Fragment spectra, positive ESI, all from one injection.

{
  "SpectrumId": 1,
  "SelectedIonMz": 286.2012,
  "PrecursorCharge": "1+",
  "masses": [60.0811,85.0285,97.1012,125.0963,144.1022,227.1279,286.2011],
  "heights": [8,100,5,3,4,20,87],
  "assignment": ["C3H10N+","C4H5O2+","C7H13+ loss of C8H15NO4","","","C12H19O4+ loss of C3H9N","C15H28NO4+ precursor"]
}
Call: Composition C15H28NO4+; not identified further. Class: Fatty Acyls. Retention time: 8.1 min. CE 32.

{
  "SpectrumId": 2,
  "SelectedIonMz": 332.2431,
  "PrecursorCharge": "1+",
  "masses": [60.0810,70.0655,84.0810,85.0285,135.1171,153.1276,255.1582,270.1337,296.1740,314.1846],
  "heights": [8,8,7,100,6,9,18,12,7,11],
  "assignment": ["C3H10N+","C4H8N+","C5H10N+","C4H5O2+","C10H15+ loss of C7H19NO5","C10H17O+ loss of C7H17NO4","","","",""]
}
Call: CAR 10:0;O, C17H33NO5, [M+H]+; acylcarnitine by its class-specific fragments. Retention time: 8.1 min. CE 32.

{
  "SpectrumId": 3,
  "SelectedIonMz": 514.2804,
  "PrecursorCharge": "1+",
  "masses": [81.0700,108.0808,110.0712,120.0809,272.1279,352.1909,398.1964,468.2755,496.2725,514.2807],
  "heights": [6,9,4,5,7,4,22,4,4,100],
  "assignment": ["C6H9+","C7H10N+","","C8H10N+","C16H18NO3+","C22H26NO3+ loss of C7H14O4","C23H28NO5+ loss of C6H12O2","C28H38NO5+ loss of CH2O2","","C29H40NO7+ precursor"]
}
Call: Ion formula probably C29H40NO7+. Retention time: 8.2 min. CE 32.

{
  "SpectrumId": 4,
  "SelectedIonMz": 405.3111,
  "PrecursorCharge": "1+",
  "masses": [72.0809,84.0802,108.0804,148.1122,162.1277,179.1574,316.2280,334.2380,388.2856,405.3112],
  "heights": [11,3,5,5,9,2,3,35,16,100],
  "assignment": ["C4H10N+","C5H10N+","C7H10N+","C10H14N+","C11H16N+","","C20H30NO2+ loss of C4H11NO","C20H32NO3+ loss of C4H9N","C24H38NO3+ loss of NH3","C24H41N2O3+ precursor"]
}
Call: Composition C24H41N2O3+; not identified further. Retention time: 8.2 min. CE 32.

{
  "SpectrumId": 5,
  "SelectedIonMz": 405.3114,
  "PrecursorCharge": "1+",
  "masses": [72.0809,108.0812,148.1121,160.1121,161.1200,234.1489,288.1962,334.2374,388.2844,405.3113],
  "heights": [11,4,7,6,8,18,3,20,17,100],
  "assignment": ["C4H10N+","C7H10N+","C10H14N+","C11H14N+","C11H15N+•","C14H20NO2+ loss of C10H21NO","C18H26NO2+ loss of C6H15NO","C20H32NO3+ loss of C4H9N","C24H38NO3+ loss of NH3","C24H41N2O3+ precursor"]
}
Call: Composition C24H41N2O3+; not identified further. Retention time: 8.2 min. CE 32.

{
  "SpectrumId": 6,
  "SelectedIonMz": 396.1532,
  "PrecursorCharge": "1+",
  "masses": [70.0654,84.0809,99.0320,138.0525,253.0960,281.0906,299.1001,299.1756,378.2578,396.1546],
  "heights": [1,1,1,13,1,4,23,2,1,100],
  "assignment": ["","C5H10N+","","C5H9NNaO2+","C13H14N2NaO2+ loss of C6H9NO3","C14H14N2NaO3+ loss of C5H9NO2","C14H16N2NaO4+ loss of C5H7NO","C18H23N2O2+ loss of CNNaO3","","C19H23N3NaO5+ precursor"]
}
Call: Ion C19H23N3NaO5+, likely [M+Na]+ of C19H23N3O5; structure open. Retention time: 8.2 min. CE 32.
Ranked candidates for C19H23N3O5 [M+Na]+: O=C1CCC(C(=O)NC(Cc2ccccc2)C(=O)N2CCCC2C(=O)O)N1, p=0.48 | CC(C)CC(C(=O)N1CCCC1C(=O)O)n1c(O)nc2ccccc2c1=O, p=0.05 | something else, p=0.47

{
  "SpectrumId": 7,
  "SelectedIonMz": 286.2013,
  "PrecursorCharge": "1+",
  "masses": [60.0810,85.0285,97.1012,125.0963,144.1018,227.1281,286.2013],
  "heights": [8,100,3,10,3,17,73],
  "assignment": ["C3H10N+","C4H5O2+","","C8H13O+ loss of C7H15NO3","","C12H19O4+ loss of C3H9N","C15H28NO4+ precursor"]
}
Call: Composition C15H28NO4+; not identified further. Class: Fatty Acyls. Retention time: 8.3 min. CE 32.

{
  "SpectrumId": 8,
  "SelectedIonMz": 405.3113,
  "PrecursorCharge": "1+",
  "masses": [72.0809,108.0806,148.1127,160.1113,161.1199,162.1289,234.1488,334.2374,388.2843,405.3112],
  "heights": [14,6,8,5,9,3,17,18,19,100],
  "assignment": ["C4H10N+","C7H10N+","C10H14N+","C11H14N+","C11H15N+•","","C14H20NO2+ loss of C10H21NO","C20H32NO3+ loss of C4H9N","C24H38NO3+ loss of NH3","C24H41N2O3+ precursor"]
}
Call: Composition C24H41N2O3+; not identified further. Retention time: 8.3 min. CE 32.

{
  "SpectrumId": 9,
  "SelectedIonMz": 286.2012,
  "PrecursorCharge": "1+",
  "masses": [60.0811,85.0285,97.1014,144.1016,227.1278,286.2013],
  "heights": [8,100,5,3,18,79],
  "assignment": ["C3H10N+","C4H5O2+","C7H13+ loss of C8H15NO4","","C12H19O4+ loss of C3H9N","C15H28NO4+ precursor"]
}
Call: Composition C15H28NO4+; not identified further. Retention time: 8.3 min. CE 32.

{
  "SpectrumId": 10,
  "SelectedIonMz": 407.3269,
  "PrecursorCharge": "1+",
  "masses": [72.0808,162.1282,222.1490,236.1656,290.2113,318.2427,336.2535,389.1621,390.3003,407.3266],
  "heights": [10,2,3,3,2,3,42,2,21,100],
  "assignment": ["C4H10N+","C11H16N+","C13H20NO2+ loss of C11H23NO","C14H22NO2+ loss of C10H21NO","","C20H32NO2+ loss of C4H11NO","C20H34NO3+ loss of C4H9N","","C24H40NO3+ loss of NH3","C24H43N2O3+ precursor"]
}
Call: Composition C24H43N2O3+; not identified further. Retention time: 8.4 min. CE 32.

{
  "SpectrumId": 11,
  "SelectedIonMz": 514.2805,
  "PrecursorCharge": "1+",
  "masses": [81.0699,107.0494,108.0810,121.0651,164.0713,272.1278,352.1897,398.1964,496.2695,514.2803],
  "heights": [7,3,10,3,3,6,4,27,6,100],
  "assignment": ["C6H9+","C7H7O+","C7H10N+","C8H9O+","C9H10NO2+","C16H18NO3+","C19H28O6+•","C23H28NO5+ loss of C6H12O2","C29H38NO6+ loss of H2O","C29H40NO7+ precursor"]
}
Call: Ion formula probably C29H40NO7+. Retention time: 8.4 min. CE 32.

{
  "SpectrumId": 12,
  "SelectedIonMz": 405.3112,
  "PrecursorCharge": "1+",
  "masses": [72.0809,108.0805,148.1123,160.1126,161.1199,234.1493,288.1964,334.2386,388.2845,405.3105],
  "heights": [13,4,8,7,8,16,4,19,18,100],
  "assignment": ["C4H10N+","C7H10N+","C10H14N+","C11H14N+","C11H15N+•","C14H20NO2+ loss of C10H21NO","C18H26NO2+ loss of C6H15NO","C20H32NO3+ loss of C4H9N","C24H38NO3+ loss of NH3","C24H41N2O3+ precursor"]
}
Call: Composition C24H41N2O3+; not identified further. Retention time: 8.4 min. CE 32.

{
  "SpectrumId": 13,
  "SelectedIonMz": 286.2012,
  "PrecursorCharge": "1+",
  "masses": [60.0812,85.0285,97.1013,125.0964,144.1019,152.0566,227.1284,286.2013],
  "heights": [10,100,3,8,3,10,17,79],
  "assignment": ["C3H10N+","C4H5O2+","","C8H13O+ loss of C7H15NO3","","","C12H19O4+ loss of C3H9N","C15H28NO4+ precursor"]
}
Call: Composition C15H28NO4+; not identified further. Class: Fatty Acyls. Retention time: 8.4 min. CE 32.

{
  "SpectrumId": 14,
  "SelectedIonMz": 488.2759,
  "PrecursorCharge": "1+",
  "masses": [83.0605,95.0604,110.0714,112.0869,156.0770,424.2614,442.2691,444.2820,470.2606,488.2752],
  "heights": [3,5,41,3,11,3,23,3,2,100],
  "assignment": ["C4H7N2+","C5H7N2+","C5H8N3+","C5H10N3+","C6H10N3O2+","","C25H36N3O4+ loss of CH2O2","","","C26H38N3O6+ precursor"]
}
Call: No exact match. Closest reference: *NC(Cc1cnc[nH]1)C(=O)O with * = one 13:1 alkyl chain ([M+H]+ 336.2646), shifted by +152.0110 (+C7H4O4). So [M+H]+ of C26H37N3O6. The formula is firmer than the structure. Retention time: 8.4 min. CE 32.

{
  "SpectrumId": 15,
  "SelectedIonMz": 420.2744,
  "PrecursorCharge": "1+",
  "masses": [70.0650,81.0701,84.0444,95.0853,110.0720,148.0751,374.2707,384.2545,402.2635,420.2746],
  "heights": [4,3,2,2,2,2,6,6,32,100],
  "assignment": ["C4H8N+","C6H9+","C4H6NO+","C7H11+","","C9H10NO+","C23H36NO3+ loss of CH2O2","C24H34NO3+ loss of 2 H2O","C24H36NO4+ loss of H2O","C24H38NO5+ precursor"]
}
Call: Ion C24H38NO5+, likely [M+H]+ of C24H37NO5; structure open. Retention time: 8.5 min. CE 32.
Ranked candidates for C24H37NO5 [M+H]+: Aspochalasin E, CC1=CC2C=C(C)C(C)C3C(CC(C)C)NC(=O)C23C(=O)CC(O)C(O)C(O)CC1, p=0.14 | something else, p=0.86

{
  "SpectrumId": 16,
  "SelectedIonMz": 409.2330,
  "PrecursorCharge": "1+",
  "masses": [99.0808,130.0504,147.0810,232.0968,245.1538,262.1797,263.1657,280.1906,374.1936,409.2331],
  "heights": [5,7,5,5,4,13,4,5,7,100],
  "assignment": ["C6H11O+","C5H8NO3+","C10H11O+","C13H14NO3+ loss of C8H19NO3","C16H21O2+ loss of C5H12N2O4","C16H24NO2+ loss of C5H9NO4","","C16H26NO3+ loss of C5H7NO3","","C21H33N2O6+ precursor"]
}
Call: Composition C21H33N2O6+; not identified further. Retention time: 8.5 min. CE 32.

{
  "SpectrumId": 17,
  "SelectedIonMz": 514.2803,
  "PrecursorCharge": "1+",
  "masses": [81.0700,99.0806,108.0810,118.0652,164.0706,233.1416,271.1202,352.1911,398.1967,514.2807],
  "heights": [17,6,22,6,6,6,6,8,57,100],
  "assignment": ["C6H9+","C6H11O+","C7H10N+","C8H8N+","C9H10NO2+","C14H19NO2+•","","C22H26NO3+ loss of C7H14O4","C23H28NO5+ loss of C6H12O2","C29H40NO7+ precursor"]
}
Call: Ion formula probably C29H40NO7+. Retention time: 8.5 min. CE 32.

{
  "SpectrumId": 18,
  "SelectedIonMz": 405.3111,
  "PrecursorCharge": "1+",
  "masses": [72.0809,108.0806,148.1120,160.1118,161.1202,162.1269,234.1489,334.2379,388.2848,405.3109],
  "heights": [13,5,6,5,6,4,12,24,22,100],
  "assignment": ["C4H10N+","C7H10N+","C10H14N+","C11H14N+","C11H15N+•","C11H16N+","C14H20NO2+ loss of C10H21NO","C20H32NO3+ loss of C4H9N","C24H38NO3+ loss of NH3","C24H41N2O3+ precursor"]
}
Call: Composition C24H41N2O3+; not identified further. Retention time: 8.5 min. CE 32.

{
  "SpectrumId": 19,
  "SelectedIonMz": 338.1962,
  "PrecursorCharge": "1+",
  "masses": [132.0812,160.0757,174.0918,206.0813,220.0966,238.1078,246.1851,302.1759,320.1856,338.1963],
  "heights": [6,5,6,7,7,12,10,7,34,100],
  "assignment": ["C9H10N+","C10H10NO+ loss of C8H18O4","C11H12NO+ loss of C7H16O4","C11H12NO3+ loss of C7H16O2","C12H14NO3+ loss of C6H14O2","C12H16NO4+ loss of C6H12O","C16H24NO+ loss of C2H4O4","C18H24NO3+ loss of 2 H2O","C18H26NO4+ loss of H2O","C18H28NO5+ precursor"]
}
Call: Composition C18H28NO5+; not identified further. Retention time: 8.5 min. CE 32.

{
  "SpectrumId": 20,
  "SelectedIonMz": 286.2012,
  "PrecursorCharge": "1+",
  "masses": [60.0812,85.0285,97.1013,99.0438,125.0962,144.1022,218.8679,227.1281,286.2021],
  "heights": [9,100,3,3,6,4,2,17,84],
  "assignment": ["C3H10N+","C4H5O2+","","","C8H13O+ loss of C7H15NO3","C7H14NO2+ loss of C8H14O2","","C12H19O4+ loss of C3H9N","C15H28NO4+ precursor"]
}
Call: Composition C15H28NO4+; not identified further. Class: Fatty Acyls. Retention time: 8.5 min. CE 32.

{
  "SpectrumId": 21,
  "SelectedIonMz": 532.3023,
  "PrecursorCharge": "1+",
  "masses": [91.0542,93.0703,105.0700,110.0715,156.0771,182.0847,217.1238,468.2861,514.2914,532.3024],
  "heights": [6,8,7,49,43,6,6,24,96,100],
  "assignment": ["C7H7+","C7H9+","C8H9+","C5H8N3+","C6H10N3O2+","","","C27H38N3O4+ loss of CH2O2 + H2O","C28H40N3O6+ loss of H2O","C28H42N3O7+ precursor"]
}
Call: Ion C28H42N3O7+, likely [M+H]+ of C28H41N3O7; structure open. Retention time: 8.5 min. CE 32.
Ranked candidates for C28H41N3O7 [M+H]+: CCC=CCC(O)C=CC1OC(C(O)CC=CCC=CCCC(=O)NC(Cc2cnc[nH]2)C(=O)O)CC1O (in silico), p=0.13 | something else, p=0.87

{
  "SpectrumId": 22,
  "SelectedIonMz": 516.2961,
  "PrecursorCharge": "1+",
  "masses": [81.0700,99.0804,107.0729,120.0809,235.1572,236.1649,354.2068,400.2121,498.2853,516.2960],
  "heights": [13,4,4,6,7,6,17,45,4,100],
  "assignment": ["C6H9+","C6H11O+","","C8H10N+","C14H21NO2+•","C14H22NO2+","C22H28NO3+ loss of C7H14O4","C23H30NO5+ loss of C6H12O2","C29H40NO6+ loss of H2O","C29H42NO7+ precursor"]
}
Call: Ion C29H42NO7+, likely [M+H]+ of C29H41NO7; structure open. Retention time: 8.5 min. CE 32.

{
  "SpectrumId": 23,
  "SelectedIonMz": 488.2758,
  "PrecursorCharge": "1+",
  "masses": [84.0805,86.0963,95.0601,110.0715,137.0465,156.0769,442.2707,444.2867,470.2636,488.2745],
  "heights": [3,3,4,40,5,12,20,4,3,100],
  "assignment": ["C5H10N+","C5H12N+","C5H7N2+","C5H8N3+","C7H7NO2+•","C6H10N3O2+","C25H36N3O4+ loss of CH2O2","C25H38N3O4+ loss of CO2","","C26H38N3O6+ precursor"]
}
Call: Level 4: C26H37N3O6 | [M+H]+. Retention time: 8.5 min. CE 32.

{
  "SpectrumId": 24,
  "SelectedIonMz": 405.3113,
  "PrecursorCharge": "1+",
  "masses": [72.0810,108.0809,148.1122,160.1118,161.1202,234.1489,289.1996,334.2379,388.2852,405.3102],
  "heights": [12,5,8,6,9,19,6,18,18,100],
  "assignment": ["C4H10N+","C7H10N+","C10H14N+","C11H14N+","C11H15N+•","C14H20NO2+ loss of C10H21NO","","C20H32NO3+ loss of C4H9N","C24H38NO3+ loss of NH3","C24H41N2O3+ precursor"]
}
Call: Composition C24H41N2O3+; not identified further. Retention time: 8.6 min. CE 32.

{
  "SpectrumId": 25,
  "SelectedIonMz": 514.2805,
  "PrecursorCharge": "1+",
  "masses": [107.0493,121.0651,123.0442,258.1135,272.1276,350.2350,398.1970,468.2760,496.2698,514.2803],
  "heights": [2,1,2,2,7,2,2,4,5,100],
  "assignment": ["C7H7O+","C8H9O+","C7H7O2+","C15H16NO3+","C16H18NO3+","","C23H28NO5+ loss of C6H12O2","C28H38NO5+ loss of CH2O2","C29H38NO6+ loss of H2O","C29H40NO7+ precursor"]
}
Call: Composition C29H40NO7+; not identified further. Retention time: 8.6 min. CE 32.

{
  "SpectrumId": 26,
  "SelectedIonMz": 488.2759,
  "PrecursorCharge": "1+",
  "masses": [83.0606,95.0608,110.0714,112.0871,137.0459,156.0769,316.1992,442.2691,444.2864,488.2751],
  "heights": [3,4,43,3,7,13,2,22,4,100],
  "assignment": ["C4H7N2+","C5H7N2+","C5H8N3+","C5H10N3+","","C6H10N3O2+","","C25H36N3O4+ loss of CH2O2","C25H38N3O4+ loss of CO2","C26H38N3O6+ precursor"]
}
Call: Formula only (level 4): C26H37N3O6, [M+H]+. Retention time: 8.6 min. CE 32.

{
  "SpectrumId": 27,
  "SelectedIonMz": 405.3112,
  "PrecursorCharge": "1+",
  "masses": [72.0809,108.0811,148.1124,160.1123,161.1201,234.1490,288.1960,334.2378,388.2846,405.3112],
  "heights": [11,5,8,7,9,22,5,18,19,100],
  "assignment": ["C4H10N+","C7H10N+","C10H14N+","C11H14N+","C11H15N+•","C14H20NO2+ loss of C10H21NO","C18H26NO2+ loss of C6H15NO","C20H32NO3+ loss of C4H9N","C24H38NO3+ loss of NH3","C24H41N2O3+ precursor"]
}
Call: Composition C24H41N2O3+; not identified further. Retention time: 8.6 min. CE 32.

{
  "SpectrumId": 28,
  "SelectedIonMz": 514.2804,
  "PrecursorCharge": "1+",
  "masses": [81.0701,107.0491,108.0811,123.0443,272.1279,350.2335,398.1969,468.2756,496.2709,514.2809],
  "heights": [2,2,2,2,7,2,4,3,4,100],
  "assignment": ["C6H9+","C7H7O+","C7H10N+","C7H7O2+","C16H18NO3+","C20H32NO4+ loss of C9H8O3","C23H28NO5+ loss of C6H12O2","C28H38NO5+ loss of CH2O2","C29H38NO6+ loss of H2O","C29H40NO7+ precursor"]
}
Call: Composition C29H40NO7+; not identified further. Retention time: 8.7 min. CE 32.

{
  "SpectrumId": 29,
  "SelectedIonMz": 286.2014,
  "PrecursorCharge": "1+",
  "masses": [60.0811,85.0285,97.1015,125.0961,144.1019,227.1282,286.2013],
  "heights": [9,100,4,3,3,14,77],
  "assignment": ["C3H10N+","C4H5O2+","","","","C12H19O4+ loss of C3H9N","C15H28NO4+ precursor"]
}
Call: Composition C15H28NO4+; not identified further. Class: Fatty Acyls. Retention time: 8.7 min. CE 32.

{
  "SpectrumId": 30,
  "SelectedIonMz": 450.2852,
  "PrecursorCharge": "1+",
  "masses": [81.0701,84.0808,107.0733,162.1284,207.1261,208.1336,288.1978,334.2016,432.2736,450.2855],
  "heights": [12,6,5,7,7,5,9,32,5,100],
  "assignment": ["C6H9+","C5H10N+","C7H9N+•","C11H16N+","C12H17NO2+•","C12H18NO2+","","C19H28NO4+ loss of C6H12O2","C25H38NO5+ loss of H2O","C25H40NO6+ precursor"]
}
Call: Ion formula probably C25H40NO6+. Retention time: 8.7 min. CE 32.

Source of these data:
Sample origin: Homo sapiens
Mass spectrometer: Thermo Q Exactive HF-X Orbitrap
Sample: material: seminal plasma; birth outcome: Live birth; clinical group: low semen quality; seminal quality: LSQ; chromatography: Reversed phase; Acquity UPLC HSS T3 C18 (100 x 2.1mm, 1.8um)
Data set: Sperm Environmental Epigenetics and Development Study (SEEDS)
